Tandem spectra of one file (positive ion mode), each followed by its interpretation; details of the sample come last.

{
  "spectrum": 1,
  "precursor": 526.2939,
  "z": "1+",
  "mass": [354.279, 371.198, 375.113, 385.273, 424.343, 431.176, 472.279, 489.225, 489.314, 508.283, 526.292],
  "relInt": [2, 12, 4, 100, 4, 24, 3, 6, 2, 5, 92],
  "assignment": ["", "C19H32O5P+", "", "", "", "", "", "", "", "C27H43NO6P+ (loss of H2O)", "C27H45NO7P+ (precursor)"]
}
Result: lysophosphatidylethanolamine; LPE 22:6; C27H44NO7P; [M+H]+. Double-bond position and branching are not determined. Elutes at 1.3 min.

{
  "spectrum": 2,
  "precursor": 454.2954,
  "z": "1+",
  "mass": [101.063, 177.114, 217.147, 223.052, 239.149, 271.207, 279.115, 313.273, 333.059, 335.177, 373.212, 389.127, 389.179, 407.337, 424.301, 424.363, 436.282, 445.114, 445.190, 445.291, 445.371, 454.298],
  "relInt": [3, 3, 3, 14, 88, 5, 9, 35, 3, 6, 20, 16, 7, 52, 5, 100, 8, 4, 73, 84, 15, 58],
  "assignment": ["", "", "", "C11H12O3P+", "", "C19H27O+", "", "C19H37O3+", "", "", "C19H34O5P+ (loss of C2H11NO2)", "", "", "", "", "", "C21H43NO6P+ (loss of H2O)", "", "", "", "", "C21H45NO7P+ (precursor)"]
}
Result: Fragments are those of a lysophosphatidylethanolamine. Mass fits LPE 16:0, C21H44NO7P, as [M+H]+. The spectrum gives chain length, not branching or attachment site. Elutes at 1.6 min.

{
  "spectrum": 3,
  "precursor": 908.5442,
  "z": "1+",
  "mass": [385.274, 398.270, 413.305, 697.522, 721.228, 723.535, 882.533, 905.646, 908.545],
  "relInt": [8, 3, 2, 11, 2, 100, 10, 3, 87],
  "assignment": ["", "", "", "", "", "", "C50H77NO10P+ (loss of C2H2)", "", "C52H79NO10P+ (precursor)"]
}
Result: [M+H]+ of PS 46:12, C52H78NO10P (rule-based lipid annotation). Elutes at 5.1 min.

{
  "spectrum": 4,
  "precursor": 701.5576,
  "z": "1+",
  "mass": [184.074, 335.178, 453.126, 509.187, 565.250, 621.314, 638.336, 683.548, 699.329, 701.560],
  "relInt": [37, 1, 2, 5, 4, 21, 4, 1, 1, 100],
  "assignment": ["C5H15NO4P+", "", "", "", "", "", "", "", "", "C39H78N2O6P+ (precursor)"]
}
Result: Level 3: SM 34:2;O2 | C39H77N2O6P | [M+H]+. Only the total of carbons and double bonds is known. Elutes at 5.1 min.

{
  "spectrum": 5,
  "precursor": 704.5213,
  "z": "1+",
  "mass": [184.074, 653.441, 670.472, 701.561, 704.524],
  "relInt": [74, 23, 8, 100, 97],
  "assignment": ["C5H15NO4P+", "", "", "", "C38H75NO8P+ (precursor)"]
}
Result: phosphatidylcholine; PC 30:1; C38H74NO8P; [M+H]+. Elutes at 5.3 min.

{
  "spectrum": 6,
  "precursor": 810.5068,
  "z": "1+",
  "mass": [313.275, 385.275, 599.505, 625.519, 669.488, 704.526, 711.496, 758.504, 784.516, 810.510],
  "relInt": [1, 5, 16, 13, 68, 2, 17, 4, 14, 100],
  "assignment": ["", "", "C39H67O4+", "C41H69O4+", "", "", "C47H67O5+ (loss of H6NO3P)", "", "", "C47H73NO8P+ (precursor)"]
}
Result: Level 3: PE 42:11 | C47H72NO8P | [M+H]+. Elutes at 5.3 min.

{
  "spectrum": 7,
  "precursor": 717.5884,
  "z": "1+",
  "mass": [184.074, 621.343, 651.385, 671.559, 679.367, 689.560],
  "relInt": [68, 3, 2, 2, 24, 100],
  "assignment": ["C5H15NO4P+", "", "", "", "", "C38H78N2O6P+ (loss of C2H4)"]
}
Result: Fragments are those of a sphingomyelin. Mass fits SM 35:1;O2, C40H81N2O6P, as [M+H]+. Elutes at 5.4 min.

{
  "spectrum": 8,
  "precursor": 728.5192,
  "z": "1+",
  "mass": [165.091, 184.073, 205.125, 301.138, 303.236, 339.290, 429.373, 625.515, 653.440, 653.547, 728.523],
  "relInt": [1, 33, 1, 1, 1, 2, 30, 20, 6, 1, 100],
  "assignment": ["", "C5H15NO4P+", "", "", "", "C21H39O3+", "C29H49O2+", "", "", "", "C40H75NO8P+ (precursor)"]
}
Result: Lipid: PC 32:3 (C40H74NO8P, [M+H]+). Elutes at 5.4 min.

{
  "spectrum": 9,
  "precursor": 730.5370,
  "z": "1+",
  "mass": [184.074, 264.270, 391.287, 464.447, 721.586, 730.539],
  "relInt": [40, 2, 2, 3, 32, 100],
  "assignment": ["C5H15NO4P+", "C18H34N+", "", "C30H58NO2+", "", "C40H77NO8P+ (precursor)"]
}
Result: PC 32:2, C40H76NO8P, [M+H]+; phosphatidylcholine by its class-specific fragments. Sum composition; the individual chains are not resolved. Elutes at 5.4 min.

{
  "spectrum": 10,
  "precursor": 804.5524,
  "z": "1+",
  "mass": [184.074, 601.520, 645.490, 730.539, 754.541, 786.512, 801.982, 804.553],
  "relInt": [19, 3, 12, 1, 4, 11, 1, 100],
  "assignment": ["C5H15NO4P+", "C39H69O4+", "", "", "C42H77NO8P+ (loss of C4H2)", "", "", "C46H79NO8P+ (precursor)"]
}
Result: phosphatidylcholine; PC 38:7; C46H78NO8P; [M+H]+. Elutes at 5.5 min.

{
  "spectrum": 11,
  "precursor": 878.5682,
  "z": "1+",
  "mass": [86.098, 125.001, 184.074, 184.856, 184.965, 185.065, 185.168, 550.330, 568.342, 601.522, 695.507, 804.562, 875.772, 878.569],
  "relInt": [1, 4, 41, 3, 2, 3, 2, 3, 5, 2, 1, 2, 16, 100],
  "assignment": ["", "C2H6O4P+", "C5H15NO4P+", "", "", "", "", "C30H49NO6P+", "", "C39H69O4+", "", "", "", "C52H81NO8P+ (precursor)"]
}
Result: Lipid: PC 44:12 (C52H80NO8P, [M+H]+). Elutes at 5.5 min.

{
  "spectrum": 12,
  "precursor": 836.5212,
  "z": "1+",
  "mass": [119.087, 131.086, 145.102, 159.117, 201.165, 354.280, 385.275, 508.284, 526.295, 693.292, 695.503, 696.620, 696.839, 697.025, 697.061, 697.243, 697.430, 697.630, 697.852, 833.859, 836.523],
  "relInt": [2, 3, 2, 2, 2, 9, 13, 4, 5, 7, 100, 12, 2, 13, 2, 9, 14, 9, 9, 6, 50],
  "assignment": ["", "", "", "", "", "", "", "", "", "", "", "", "", "", "", "", "C41H62O7P+", "", "", "", "C49H75NO8P+ (precursor)"]
}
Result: PE 44:12, C49H74NO8P, [M+H]+; phosphatidylethanolamine by its class-specific fragments. Elutes at 5.6 min.

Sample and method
Source: Mus musculus
Method: QTOF positive mode
Material: retinal tissue
Time: 1 year old
Genotype: ABCA1/ABCG1 double knockout, RPE specific (Tyrosinase Cre)
Sex: male
Study: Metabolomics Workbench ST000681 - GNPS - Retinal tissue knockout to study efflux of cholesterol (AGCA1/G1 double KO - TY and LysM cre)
